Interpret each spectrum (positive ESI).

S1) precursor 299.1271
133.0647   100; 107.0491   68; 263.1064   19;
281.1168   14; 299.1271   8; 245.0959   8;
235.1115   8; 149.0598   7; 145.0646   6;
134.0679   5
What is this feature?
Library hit: Enterolactone; C18H18O4; [M+H]+; O=C1OCC(Cc2cccc(O)c2)C1Cc1cccc(O)c1. Compound class: Furanoid lignans. Retention time: 255 s.
Peaks: 299.1271 C18H19O4+ precursor; 281.1168 C18H17O3+ (H2O lost); 263.1064 C18H15O2+ (2 H2O lost); 245.0959 C18H13O+ (3 H2O lost); 235.1115 C17H15O+ (CH2O2 + H2O lost); 149.0598 C9H9O2+ (C9H10O2 lost); 145.0646 C10H9O+ (C8H10O3 lost); 133.0647 C9H9O+ (C9H10O3 lost); 107.0491 C7H7O+ (piece *Cc1cccc(O)c1)

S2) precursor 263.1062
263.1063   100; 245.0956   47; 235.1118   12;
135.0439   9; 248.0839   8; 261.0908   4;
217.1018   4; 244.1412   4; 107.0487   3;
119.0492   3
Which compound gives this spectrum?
Composition C18H15O2+; not identified further. (p = 1.00). Retention time: 257 s.
Peaks: 263.1063 C18H15O2+ precursor; 248.0839 C17H12O2+•; 245.0956 C18H13O+ (H2O lost); 235.1118 C17H15O+ (CO lost); 217.1018 C17H13+ (CH2O2 lost); 135.0439 C8H7O2+ (C10H8 lost); 119.0492 C8H7O+ (C10H8O lost); 107.0487 C7H7O+ (C11H8O lost)

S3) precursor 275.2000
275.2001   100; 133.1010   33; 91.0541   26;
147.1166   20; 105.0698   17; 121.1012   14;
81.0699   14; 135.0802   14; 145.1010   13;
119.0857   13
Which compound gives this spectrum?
Composition C18H27O2+; not identified further. Class: Fatty Acyls. (p = 1.00). Retention time: 257 s.
Peaks: 275.2001 C18H27O2+ precursor; 147.1166 C11H15+ (C7H12O2 lost); 145.1010 C11H13+ (C7H14O2 lost); 135.0802 C9H11O+ (C9H16O lost); 133.1010 C10H13+ (C8H14O2 lost); 121.1012 C9H13+ (C9H14O2 lost); 119.0857 C9H11+ (C9H16O2 lost); 105.0698 C8H9+ (C10H18O2 lost); 91.0541 C7H7+ (C11H20O2 lost); 81.0699 C6H9+ (C12H18O2 lost)

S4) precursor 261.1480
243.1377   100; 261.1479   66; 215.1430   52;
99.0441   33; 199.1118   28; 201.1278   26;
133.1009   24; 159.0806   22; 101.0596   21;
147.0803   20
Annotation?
Likely formula C16H20O3 ([M+H]+, ion C16H21O3+). (p = 0.81). Retention time: 258 s.
Chance of each structure: CC(O)C=CC1C=CC(=O)C1=CCCCCCC(=O)O as [M+H-H2O]+: 0.07; CC=CCC1C=CC(=O)C1=CCC1CCCC(=O)O1 as [M+H]+: 0.05; none of these: 0.88
Peaks: 261.1479 C16H21O3+ precursor; 243.1377 C16H19O2+ (H2O lost); 215.1430 C15H19O+ (CH2O2 lost); 201.1278 C14H17O+ (C2H4O2 lost); 199.1118 C14H15O+ (C2H6O2 lost); 159.0806 C11H11O+ (C5H10O2 lost); 147.0803 C10H11O+ (C6H10O2 lost); 133.1009 C10H13+ (C6H8O3 lost); 101.0596 C5H9O2+ (C11H12O lost); 99.0441 C5H7O2+ (C11H14O lost)

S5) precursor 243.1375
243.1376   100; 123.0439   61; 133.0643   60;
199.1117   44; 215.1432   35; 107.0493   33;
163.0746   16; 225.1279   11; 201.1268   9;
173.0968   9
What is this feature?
Composition C16H19O2+; not identified further. (p = 1.00). Retention time: 258 s.
Peaks: 243.1376 C16H19O2+ precursor; 225.1279 C16H17O+ (H2O lost); 215.1432 C15H19O+ (CO lost); 201.1268 C14H17O+ (C2H2O lost); 199.1117 C14H15O+ (C2H4O lost); 173.0968 C12H13O+ (C4H6O lost); 163.0746 C10H11O2+ (C6H8 lost); 133.0643 C9H9O+ (C7H10O lost); 123.0439 C7H7O2+ (C9H12 lost); 107.0493 C7H7O+ (C9H12O lost)

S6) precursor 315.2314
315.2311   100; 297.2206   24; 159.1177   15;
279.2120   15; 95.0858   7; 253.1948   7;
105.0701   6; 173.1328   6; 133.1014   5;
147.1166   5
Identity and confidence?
Composition C21H31O2+; not identified further. Class: Steroids and steroid derivatives. (p = 1.00). Retention time: 259 s.
Chance of each structure: Alfaxalone, CC(=O)C1CCC2C3CCC4CC(O)CCC4(C)C3C(=O)CC12C as [M+H-H2O]+: 0.30; 16-Dehydropregnenolone, CC(=O)C1=CCC2C3CC=C4CC(O)CCC4(C)C3CCC12C as [M+H]+: 0.09; 21-Hydroxypregnenolone, CC12CCC(O)CC1=CCC1C2CCC2(C)C(C(=O)CO)CCC12 as [M+H-H2O]+: 0.09; 17alpha-hydroxypregnenolone, CC(=O)C1(O)CCC2C3CC=C4CC(O)CCC4(C)C3CCC21C as [M+H-H2O]+: 0.08; CC(=O)C1=CCC2C3CCC4CC(O)C(O)CC4(C)C3CCC12C as [M+H-H2O]+: 0.07; none of these: 0.37
Peaks: 315.2311 C21H31O2+ precursor; 297.2206 C21H29O+ (H2O lost); 253.1948 C19H25+ (C2H6O2 lost); 173.1328 C13H17+ (C8H14O2 lost); 159.1177 C12H15+ (C9H16O2 lost); 147.1166 C11H15+ (C10H16O2 lost); 133.1014 C10H13+ (C11H18O2 lost); 105.0701 C8H9+; 95.0858 C7H11+

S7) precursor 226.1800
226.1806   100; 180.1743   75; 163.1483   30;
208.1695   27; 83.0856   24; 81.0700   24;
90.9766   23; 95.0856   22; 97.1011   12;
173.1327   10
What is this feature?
Composition C13H24NO2+; not identified further. (p = 1.00). Retention time: 260 s.
Peaks: 226.1806 C13H24NO2+ precursor; 208.1695 C13H22NO+ (H2O lost); 180.1743 C12H22N+ (CH2O2 lost); 173.1327 C13H17+ (2 H2O + NH3 lost); 163.1483 C12H19+ (CH5NO2 lost); 97.1011 C7H13+ (C6H11NO2 lost); 95.0856 C7H11+ (C6H13NO2 lost); 83.0856 C6H11+ (C7H13NO2 lost); 81.0700 C6H9+ (C7H15NO2 lost)

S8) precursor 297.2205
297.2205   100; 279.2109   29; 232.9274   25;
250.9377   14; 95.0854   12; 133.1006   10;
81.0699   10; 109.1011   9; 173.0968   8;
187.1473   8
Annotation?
Composition C21H29O+; not identified further. (p = 0.91). Retention time: 261 s.
Chance of each structure: Alfaxalone, CC(=O)C1CCC2C3CCC4CC(O)CCC4(C)C3C(=O)CC12C as [M+H-2H2O]+: 0.14; 16-Dehydropregnenolone, CC(=O)C1=CCC2C3CC=C4CC(O)CCC4(C)C3CCC12C as [M+H-H2O]+: 0.10; CC12CCC=CC1=CCC1C2CCC2(C)C(=CC=O)CCC12 as [M+H]+: 0.10; CC1CC2C3CCC4=CC(=O)C=CC4(C)C3=CCC2(C)C1C as [M+H]+: 0.04; CCC=C1CC2=C3CCC4(C)CCCC4C3CCC2=CC1=O as [M+H]+: 0.04; none of these: 0.58
Peaks: 297.2205 C21H29O+ precursor; 279.2109 C21H27+ (H2O lost); 187.1473 C14H19+ (C7H10O lost); 173.0968 C12H13O+ (C9H16 lost); 133.1006 C10H13+ (C11H16O lost); 109.1011 C8H13+ (C13H16O lost); 95.0854 C7H11+; 81.0699 C6H9+

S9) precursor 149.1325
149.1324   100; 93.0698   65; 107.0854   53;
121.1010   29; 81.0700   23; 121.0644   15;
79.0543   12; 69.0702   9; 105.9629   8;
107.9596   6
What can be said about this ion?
Composition C11H17+; not identified further. (p = 1.00). Retention time: 265 s.
Peaks: 149.1324 C11H17+ precursor; 121.1010 C9H13+ (C2H4 lost); 107.0854 C8H11+ (C3H6 lost); 93.0698 C7H9+ (C4H8 lost); 81.0700 C6H9+ (C5H8 lost); 79.0543 C6H7+ (C5H10 lost); 69.0702 C5H9+ (C6H8 lost)

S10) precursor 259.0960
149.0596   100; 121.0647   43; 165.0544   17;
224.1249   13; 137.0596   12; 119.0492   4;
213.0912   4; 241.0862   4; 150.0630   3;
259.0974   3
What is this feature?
[M+H]+ of C15H14O4: O-Desmethylangolensin, CC(C(=O)c1ccc(O)cc1O)c1ccc(O)cc1. Class: Stilbenes. (p = 0.96). Retention time: 267 s.
Chance of each structure for C15H14O4 [M+H]+: O-Desmethylangolensin, CC(C(=O)c1ccc(O)cc1O)c1ccc(O)cc1: 0.96; none of these: 0.04
Peaks: 259.0974 C15H15O4+ precursor; 165.0544 C9H9O3+ (piece *C(C)C(=O)c1ccc(O)cc1O); 149.0596 C9H9O2+ (piece *C(=O)C(C)c1ccc(O)cc1); 137.0596 C8H9O2+ (C7H6O2 lost); 121.0647 C8H9O+ (piece *C(C)c1ccc(O)cc1); 119.0492 C8H7O+ (C7H8O3 lost)

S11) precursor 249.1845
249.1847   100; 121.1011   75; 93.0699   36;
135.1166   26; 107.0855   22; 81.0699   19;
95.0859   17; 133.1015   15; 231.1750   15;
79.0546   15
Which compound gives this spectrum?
Composition C16H25O2+; not identified further. (p = 1.00). Retention time: 267 s.
Peaks: 249.1847 C16H25O2+ precursor; 231.1750 C16H23O+ (H2O lost); 135.1166 C10H15+ (C6H10O2 lost); 133.1015 C10H13+ (C6H12O2 lost); 121.1011 C9H13+ (C7H12O2 lost); 107.0855 C8H11+ (C8H14O2 lost); 95.0859 C7H11+ (C9H14O2 lost); 93.0699 C7H9+ (C9H16O2 lost); 81.0699 C6H9+ (C10H16O2 lost); 79.0546 C6H7+ (C10H18O2 lost)

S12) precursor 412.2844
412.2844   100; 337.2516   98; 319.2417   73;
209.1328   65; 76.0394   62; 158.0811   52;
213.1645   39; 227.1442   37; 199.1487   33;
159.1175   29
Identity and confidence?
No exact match. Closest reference: Glycoursodeoxycholic acid, CC(CCC(=O)NCC(=O)O)C1CCC2C3C(O)CC4CC(O)CCC4(C)C3CCC12C ([M+H-2H2O]+ 414.3003), shifted by -2.0157 (-H2). That gives C26H38NO3+. The formula is firmer than the structure. Retention time: 270 s.
Peaks: 412.2844 C26H38NO3+ precursor; 337.2516 C24H33O+ (C2H5NO2 lost); 319.2417 C24H31+ (C2H7NO3 lost); 213.1645 C16H21+ (C10H17NO3 lost); 209.1328 C16H17+; 199.1487 C15H19+; 159.1175 C12H15+; 158.0811 C7H12NO3+; 76.0394 C2H6NO2+

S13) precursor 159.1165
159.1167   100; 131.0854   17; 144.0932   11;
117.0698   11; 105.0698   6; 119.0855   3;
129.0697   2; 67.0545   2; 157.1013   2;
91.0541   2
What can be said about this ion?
Composition C12H15+; not identified further. (p = 1.00). Retention time: 271 s.
Peaks: 159.1167 C12H15+ precursor; 144.0932 C11H12+•; 131.0854 C10H11+ (C2H4 lost); 129.0697 C10H9+ (C2H6 lost); 119.0855 C9H11+ (C3H4 lost); 117.0698 C9H9+ (C3H6 lost); 105.0698 C8H9+ (C4H6 lost); 91.0541 C7H7+ (C5H8 lost); 67.0545 C5H7+ (C7H8 lost)

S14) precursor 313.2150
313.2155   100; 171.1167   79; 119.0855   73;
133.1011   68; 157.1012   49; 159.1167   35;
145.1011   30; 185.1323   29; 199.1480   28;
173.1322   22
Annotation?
Ion formula probably C21H29O2+. (p = 0.81). Retention time: 271 s.
Peaks: 313.2155 C21H29O2+ precursor; 199.1480 C15H19+ (C6H10O2 lost); 185.1323 C14H17+ (C7H12O2 lost); 173.1322 C13H17+ (C8H12O2 lost); 171.1167 C13H15+ (C8H14O2 lost); 159.1167 C12H15+ (C9H14O2 lost); 157.1012 C12H13+ (C9H16O2 lost); 145.1011 C11H13+ (C10H16O2 lost); 133.1011 C10H13+ (C11H16O2 lost); 119.0855 C9H11+ (C12H18O2 lost)

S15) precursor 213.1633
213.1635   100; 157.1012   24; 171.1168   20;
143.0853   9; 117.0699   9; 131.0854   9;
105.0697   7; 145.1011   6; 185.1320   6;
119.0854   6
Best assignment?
Composition C16H21+; not identified further. (p = 1.00). Retention time: 271 s.
Peaks: 213.1635 C16H21+ precursor; 185.1320 C14H17+ (C2H4 lost); 171.1168 C13H15+ (C3H6 lost); 157.1012 C12H13+ (C4H8 lost); 145.1011 C11H13+ (C5H8 lost); 143.0853 C11H11+ (C5H10 lost); 131.0854 C10H11+ (C6H10 lost); 119.0854 C9H11+ (C7H10 lost); 117.0699 C9H9+ (C7H12 lost); 105.0697 C8H9+ (C8H12 lost)

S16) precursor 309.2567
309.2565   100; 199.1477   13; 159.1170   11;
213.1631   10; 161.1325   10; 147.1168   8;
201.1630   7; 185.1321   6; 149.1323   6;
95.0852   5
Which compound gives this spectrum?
Composition C23H33+; not identified further. Another ion of the same compound would help confirm this. (p = 0.92). Retention time: 272 s.
Peaks: 309.2565 C23H33+ precursor; 213.1631 C16H21+ (C7H12 lost); 201.1630 C15H21+ (C8H12 lost); 199.1477 C15H19+ (C8H14 lost); 185.1321 C14H17+ (C9H16 lost); 161.1325 C12H17+ (C11H16 lost); 159.1170 C12H15+ (C11H18 lost); 149.1323 C11H17+ (C12H16 lost); 147.1168 C11H15+ (C12H18 lost); 95.0852 C7H11+

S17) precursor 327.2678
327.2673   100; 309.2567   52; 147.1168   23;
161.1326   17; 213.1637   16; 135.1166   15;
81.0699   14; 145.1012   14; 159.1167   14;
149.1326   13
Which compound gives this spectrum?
Composition C23H35O+; not identified further. Class: Steroids and steroid derivatives. (p = 0.99). Retention time: 272 s.
Chance of each structure: C#CC(C)C1CCC2C3CC=C4CC(O)CCC4(C)C3CCC12C as [M+H]+: 0.11; C=C1C=CCC23CCC4C(CCC5CC(O)CCC54C)C2CCC13 as [M+H]+: 0.04; CC12CCC(O)CC1=CCC1C2CCC2(C)C(CCCC=O)CCC12 as [M+H-H2O]+: 0.03; none of these: 0.82
Peaks: 327.2673 C23H35O+ precursor; 309.2567 C23H33+ (H2O lost); 213.1637 C16H21+ (C7H14O lost); 161.1326 C12H17+ (C11H18O lost); 159.1167 C12H15+ (C11H20O lost); 149.1326 C11H17+ (C12H18O lost); 147.1168 C11H15+ (C12H20O lost); 145.1012 C11H13+ (C12H22O lost); 135.1166 C10H15+ (C13H20O lost); 81.0699 C6H9+

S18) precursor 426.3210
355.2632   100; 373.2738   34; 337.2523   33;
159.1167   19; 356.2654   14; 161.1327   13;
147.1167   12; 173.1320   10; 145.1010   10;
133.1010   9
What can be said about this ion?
Formula C24H40O5, ion [M+NH4]+. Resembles cholic acid (CC(CCC(=O)O)C1CCC2C3C(O)CC4CC(O)CCC4(C)C3CC(O)C12C) but not peak for peak; possibly an isomer. Compound class: Lipids and lipid-like molecules > Steroids and steroid derivatives. Retention time: 273 s.
Peaks: 373.2738 C24H37O3+ (2 H2O + NH3 lost); 355.2632 C24H35O2+ (H9NO3 lost); 337.2523 C24H33O+ (H11NO4 lost); 173.1320 C13H17+; 161.1327 C12H17+; 159.1167 C12H15+; 147.1167 C11H15+; 145.1010 C11H13+; 133.1010 C10H13+

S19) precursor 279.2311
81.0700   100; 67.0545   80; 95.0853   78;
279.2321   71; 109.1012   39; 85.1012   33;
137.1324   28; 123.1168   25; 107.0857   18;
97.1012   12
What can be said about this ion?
Composition C18H31O2+; not identified further. Class: Fatty Acyls. (p = 1.00). Retention time: 275 s.
Peaks: 279.2321 C18H31O2+ precursor; 137.1324 C10H17+ (C8H14O2 lost); 123.1168 C9H15+ (C9H16O2 lost); 109.1012 C8H13+ (C10H18O2 lost); 107.0857 C8H11+ (C10H20O2 lost); 97.1012 C7H13+ (C11H18O2 lost); 95.0853 C7H11+ (C11H20O2 lost); 85.1012 C6H13+ (C12H18O2 lost); 81.0700 C6H9+ (C12H22O2 lost); 67.0545 C5H7+

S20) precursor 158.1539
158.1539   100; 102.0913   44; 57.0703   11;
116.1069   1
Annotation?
Likely formula C9H19NO ([M+H]+, ion C9H20NO+). (p = 0.98). Retention time: 277 s.
Peaks: 158.1539 C9H20NO+ precursor; 102.0913 C5H12NO+ (C4H8 lost); 57.0703 C4H9+ (C5H11NO lost)

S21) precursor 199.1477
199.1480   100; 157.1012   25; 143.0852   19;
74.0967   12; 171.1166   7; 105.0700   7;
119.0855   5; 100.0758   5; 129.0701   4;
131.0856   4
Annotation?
Composition C15H19+; not identified further. (p = 1.00). Retention time: 281 s.
Peaks: 199.1480 C15H19+ precursor; 171.1166 C13H15+ (C2H4 lost); 157.1012 C12H13+ (C3H6 lost); 143.0852 C11H11+ (C4H8 lost); 131.0856 C10H11+ (C5H8 lost); 129.0701 C10H9+ (C5H10 lost); 119.0855 C9H11+ (C6H8 lost); 105.0700 C8H9+ (C7H10 lost)

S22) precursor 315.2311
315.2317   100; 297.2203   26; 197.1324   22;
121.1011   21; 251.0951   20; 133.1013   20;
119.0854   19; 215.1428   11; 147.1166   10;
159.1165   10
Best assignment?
Composition C21H31O2+; not identified further. (p = 1.00). Retention time: 282 s.
Peaks: 315.2317 C21H31O2+ precursor; 297.2203 C21H29O+ (H2O lost); 215.1428 C15H19O+ (C6H12O lost); 197.1324 C15H17+ (C6H14O2 lost); 159.1165 C12H15+ (C9H16O2 lost); 147.1166 C11H15+ (C10H16O2 lost); 133.1013 C10H13+ (C11H18O2 lost); 121.1011 C9H13+ (C12H18O2 lost); 119.0854 C9H11+ (C12H20O2 lost)

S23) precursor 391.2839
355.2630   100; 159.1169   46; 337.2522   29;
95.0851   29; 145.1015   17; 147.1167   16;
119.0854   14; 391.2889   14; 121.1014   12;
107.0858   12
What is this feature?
Composition C24H39O4+; not identified further. Class: Steroids and steroid derivatives. (p = 1.00). Retention time: 285 s.
Peaks: 355.2630 C24H35O2+ (2 H2O lost); 337.2522 C24H33O+ (3 H2O lost); 159.1169 C12H15+; 147.1167 C11H15+; 145.1015 C11H13+; 121.1014 C9H13+; 119.0854 C9H11+; 107.0858 C8H11+; 95.0851 C7H11+

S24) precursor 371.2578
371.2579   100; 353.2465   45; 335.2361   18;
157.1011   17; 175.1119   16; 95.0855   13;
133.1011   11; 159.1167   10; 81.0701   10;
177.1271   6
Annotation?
Composition C24H35O3+; not identified further. Class: Steroids and steroid derivatives. (p = 1.00). Retention time: 292 s.
Chance of each structure for C24H34O3 [M+H]+: CC(CCC(=O)O)C1CCC2C3C(=O)C=C4C=CCCC4(C)C3CCC12C (in silico): 0.05; 3-Oxo-5beta-chola-7,9(11)-dien-24-oic Acid, CC(CCC(=O)O)C1CCC2C3=CCC4CC(=O)CCC4(C)C3=CCC21C: 0.05; none of these: 0.90
Peaks: 371.2579 C24H35O3+ precursor; 353.2465 C24H33O2+ (H2O lost); 335.2361 C24H31O+ (2 H2O lost); 177.1271 C12H17O+ (C12H18O2 lost); 175.1119 C12H15O+ (C12H20O2 lost); 159.1167 C12H15+; 157.1011 C12H13+; 133.1011 C10H13+; 95.0855 C7H11+; 81.0701 C6H9+

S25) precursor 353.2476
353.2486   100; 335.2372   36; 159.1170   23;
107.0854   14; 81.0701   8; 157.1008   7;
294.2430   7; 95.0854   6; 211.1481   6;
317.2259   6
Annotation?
Ion formula probably C24H33O2+. (p = 0.78). Retention time: 293 s.
Peaks: 353.2486 C24H33O2+ precursor; 335.2372 C24H31O+ (H2O lost); 317.2259 C24H29+ (2 H2O lost); 211.1481 C16H19+ (C8H14O2 lost); 159.1170 C12H15+ (C12H18O2 lost); 157.1008 C12H13+ (C12H20O2 lost); 107.0854 C8H11+; 95.0854 C7H11+; 81.0701 C6H9+

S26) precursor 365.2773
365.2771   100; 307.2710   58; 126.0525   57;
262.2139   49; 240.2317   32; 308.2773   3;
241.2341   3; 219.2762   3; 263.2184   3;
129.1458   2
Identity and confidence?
Lauramidopropyl betaine, CCCCCCCCCCCC(=O)NCCC[N+](C)(C)CC(=O)[O-] or a close isomer (C19H38N2O3, [M+Na]+). Class: Carboxylic acids and derivatives. (p = 0.94). Retention time: 297 s.
Chance of each structure for C19H38N2O3 [M+Na]+: Lauramidopropyl betaine, CCCCCCCCCCCC(=O)NCCC[N+](C)(C)CC(=O)[O-]: 0.94; none of these: 0.06
Peaks: 365.2771 C19H38N2NaO3+ precursor; 307.2710 C17H36N2NaO+ (C2H2O2 lost); 262.2139 C15H29NNaO+ (C4H9NO2 lost); 240.2317 C15H30NO+ (C4H8NNaO2 lost); 126.0525 C4H9NNaO2+

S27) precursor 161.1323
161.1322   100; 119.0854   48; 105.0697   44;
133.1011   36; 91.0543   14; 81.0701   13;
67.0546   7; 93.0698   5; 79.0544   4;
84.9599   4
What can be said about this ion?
Composition C12H17+; not identified further. (p = 0.99). Retention time: 300 s.
Peaks: 161.1322 C12H17+ precursor; 133.1011 C10H13+ (C2H4 lost); 119.0854 C9H11+ (C3H6 lost); 105.0697 C8H9+ (C4H8 lost); 93.0698 C7H9+ (C5H8 lost); 91.0543 C7H7+ (C5H10 lost); 81.0701 C6H9+ (C6H8 lost); 79.0544 C6H7+ (C6H10 lost); 67.0546 C5H7+ (C7H10 lost)

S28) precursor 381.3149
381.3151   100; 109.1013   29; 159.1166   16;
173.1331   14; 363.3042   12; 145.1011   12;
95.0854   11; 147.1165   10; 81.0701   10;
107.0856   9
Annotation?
Composition C27H41O+; not identified further. Class: Steroids and steroid derivatives. (p = 1.00). Retention time: 304 s.
Peaks: 381.3151 C27H41O+ precursor; 363.3042 C27H39+ (H2O lost); 173.1331 C13H17+; 159.1166 C12H15+; 147.1165 C11H15+; 145.1011 C11H13+; 109.1013 C8H13+; 107.0856 C8H11+; 95.0854 C7H11+; 81.0701 C6H9+

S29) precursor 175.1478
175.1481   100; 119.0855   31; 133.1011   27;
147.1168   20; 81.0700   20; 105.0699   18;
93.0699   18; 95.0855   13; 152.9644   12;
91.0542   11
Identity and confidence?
Composition C13H19+; not identified further. (p = 1.00). Retention time: 305 s.
Peaks: 175.1481 C13H19+ precursor; 147.1168 C11H15+ (C2H4 lost); 133.1011 C10H13+ (C3H6 lost); 119.0855 C9H11+ (C4H8 lost); 105.0699 C8H9+ (C5H10 lost); 95.0855 C7H11+ (C6H8 lost); 93.0699 C7H9+ (C6H10 lost); 91.0542 C7H7+ (C6H12 lost); 81.0700 C6H9+ (C7H10 lost)

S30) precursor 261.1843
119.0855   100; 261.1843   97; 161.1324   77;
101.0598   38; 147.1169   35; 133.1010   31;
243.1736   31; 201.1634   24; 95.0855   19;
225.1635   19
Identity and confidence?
Composition C17H25O2+; not identified further. (p = 1.00). Retention time: 305 s.
Peaks: 261.1843 C17H25O2+ precursor; 243.1736 C17H23O+ (H2O lost); 225.1635 C17H21+ (2 H2O lost); 201.1634 C15H21+ (C2H4O2 lost); 161.1324 C12H17+ (C5H8O2 lost); 147.1169 C11H15+ (C6H10O2 lost); 133.1010 C10H13+ (C7H12O2 lost); 119.0855 C9H11+ (C8H14O2 lost); 101.0598 C5H9O2+ (C12H16 lost); 95.0855 C7H11+ (C10H14O2 lost)

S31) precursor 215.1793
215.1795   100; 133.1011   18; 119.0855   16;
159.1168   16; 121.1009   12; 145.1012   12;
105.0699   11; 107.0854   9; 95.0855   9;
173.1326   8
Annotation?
Composition C16H23+; not identified further. (p = 1.00). Retention time: 306 s.
Peaks: 215.1795 C16H23+ precursor; 173.1326 C13H17+ (C3H6 lost); 159.1168 C12H15+ (C4H8 lost); 145.1012 C11H13+ (C5H10 lost); 133.1011 C10H13+ (C6H10 lost); 121.1009 C9H13+ (C7H10 lost); 119.0855 C9H11+ (C7H12 lost); 107.0854 C8H11+ (C8H12 lost); 105.0699 C8H9+ (C8H14 lost); 95.0855 C7H11+ (C9H12 lost)

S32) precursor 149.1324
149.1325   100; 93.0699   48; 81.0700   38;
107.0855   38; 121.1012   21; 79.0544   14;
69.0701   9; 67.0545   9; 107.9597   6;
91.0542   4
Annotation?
Composition C11H17+; not identified further. (p = 1.00). Retention time: 306 s.
Peaks: 149.1325 C11H17+ precursor; 121.1012 C9H13+ (C2H4 lost); 107.0855 C8H11+ (C3H6 lost); 93.0699 C7H9+ (C4H8 lost); 91.0542 C7H7+ (C4H10 lost); 81.0700 C6H9+ (C5H8 lost); 79.0544 C6H7+ (C5H10 lost); 69.0701 C5H9+ (C6H8 lost); 67.0545 C5H7+ (C6H10 lost)

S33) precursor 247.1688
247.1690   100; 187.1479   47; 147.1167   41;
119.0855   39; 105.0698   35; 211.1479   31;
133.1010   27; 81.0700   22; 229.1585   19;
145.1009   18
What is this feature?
Composition C16H23O2+; not identified further. (p = 1.00). Retention time: 307 s.
Peaks: 247.1690 C16H23O2+ precursor; 229.1585 C16H21O+ (H2O lost); 211.1479 C16H19+ (2 H2O lost); 187.1479 C14H19+ (C2H4O2 lost); 147.1167 C11H15+ (C5H8O2 lost); 145.1009 C11H13+ (C5H10O2 lost); 133.1010 C10H13+ (C6H10O2 lost); 119.0855 C9H11+ (C7H12O2 lost); 105.0698 C8H9+ (C8H14O2 lost); 81.0700 C6H9+ (C10H14O2 lost)

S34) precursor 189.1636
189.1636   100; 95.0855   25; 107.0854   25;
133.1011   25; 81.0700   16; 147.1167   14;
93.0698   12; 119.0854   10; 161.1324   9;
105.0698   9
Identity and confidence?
Composition C14H21+; not identified further. (p = 1.00). Retention time: 308 s.
Peaks: 189.1636 C14H21+ precursor; 161.1324 C12H17+ (C2H4 lost); 147.1167 C11H15+ (C3H6 lost); 133.1011 C10H13+ (C4H8 lost); 119.0854 C9H11+ (C5H10 lost); 107.0854 C8H11+ (C6H10 lost); 105.0698 C8H9+ (C6H12 lost); 95.0855 C7H11+ (C7H10 lost); 93.0698 C7H9+ (C7H12 lost); 81.0700 C6H9+ (C8H12 lost)

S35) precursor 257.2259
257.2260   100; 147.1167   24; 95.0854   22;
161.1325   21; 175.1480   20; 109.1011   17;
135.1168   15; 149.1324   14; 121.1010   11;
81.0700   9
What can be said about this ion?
Composition C19H29+; not identified further. Class: Steroids and steroid derivatives. (p = 1.00). Retention time: 308 s.
Chance of each structure: Androstane-3,17-diol, CC12CCC3C(CCC4CC(O)CCC43C)C1CCC2O as [M+H-2H2O]+: 0.14; CC12CCCC1C1CC=C3CC(O)CCC3(C)C1CC2 as [M+H-H2O]+: 0.09; CC12CCCC=C1CCC1C2CCC2(C)C(O)CCC12 as [M+H-H2O]+: 0.09; none of these: 0.68
Peaks: 257.2260 C19H29+ precursor; 175.1480 C13H19+ (C6H10 lost); 161.1325 C12H17+ (C7H12 lost); 149.1324 C11H17+ (C8H12 lost); 147.1167 C11H15+ (C8H14 lost); 135.1168 C10H15+ (C9H14 lost); 121.1010 C9H13+ (C10H16 lost); 109.1011 C8H13+ (C11H16 lost); 95.0854 C7H11+ (C12H18 lost); 81.0700 C6H9+ (C13H20 lost)

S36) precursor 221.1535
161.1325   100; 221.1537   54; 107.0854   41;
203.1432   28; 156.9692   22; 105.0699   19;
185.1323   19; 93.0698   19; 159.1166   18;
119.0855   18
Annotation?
Composition C14H21O2+; not identified further. (p = 1.00). Retention time: 310 s.
Peaks: 221.1537 C14H21O2+ precursor; 203.1432 C14H19O+ (H2O lost); 185.1323 C14H17+ (2 H2O lost); 161.1325 C12H17+ (C2H4O2 lost); 159.1166 C12H15+ (C2H6O2 lost); 119.0855 C9H11+ (C5H10O2 lost); 107.0854 C8H11+ (C6H10O2 lost); 105.0699 C8H9+ (C6H12O2 lost); 93.0698 C7H9+ (C7H12O2 lost)

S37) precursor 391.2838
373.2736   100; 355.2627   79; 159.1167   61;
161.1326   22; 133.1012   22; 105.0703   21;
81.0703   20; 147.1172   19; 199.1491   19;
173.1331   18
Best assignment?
Composition C24H39O4+; not identified further. Class: Steroids and steroid derivatives. (p = 1.00). Retention time: 312 s.
Peaks: 373.2736 C24H37O3+ (H2O lost); 355.2627 C24H35O2+ (2 H2O lost); 173.1331 C13H17+; 161.1326 C12H17+; 159.1167 C12H15+; 147.1172 C11H15+; 133.1012 C10H13+; 105.0703 C8H9+; 81.0703 C6H9+

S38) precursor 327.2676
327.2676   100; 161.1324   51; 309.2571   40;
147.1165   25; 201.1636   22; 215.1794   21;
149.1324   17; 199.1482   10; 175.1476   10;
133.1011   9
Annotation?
Composition C23H35O+; not identified further. Class: Steroids and steroid derivatives. (p = 1.00). Retention time: 314 s.
Chance of each structure for C23H34O [M+H]+: C=C1C=CCC23CCC4C(CCC5CC(O)CCC54C)C2CCC13: 0.07; C#CC(C)C1CCC2C3CC=C4CC(O)CCC4(C)C3CCC12C: 0.06; CC1CC(O)CC2CCC3=C4CCC5CCCCC5C4=CCC3C12: 0.03; none of these: 0.84
Peaks: 327.2676 C23H35O+ precursor; 309.2571 C23H33+ (H2O lost); 215.1794 C16H23+ (C7H12O lost); 201.1636 C15H21+ (C8H14O lost); 199.1482 C15H19+ (C8H16O lost); 175.1476 C13H19+ (C10H16O lost); 161.1324 C12H17+ (C11H18O lost); 149.1324 C11H17+ (C12H18O lost); 147.1165 C11H15+ (C12H20O lost); 133.1011 C10H13+ (C13H22O lost)

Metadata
Organism or sample type: Rattus
Mass spectrometer: Q Exactive
Preparation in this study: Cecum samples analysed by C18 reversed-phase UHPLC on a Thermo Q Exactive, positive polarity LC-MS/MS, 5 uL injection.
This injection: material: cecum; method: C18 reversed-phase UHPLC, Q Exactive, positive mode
Project: SEED - Rat Cecum
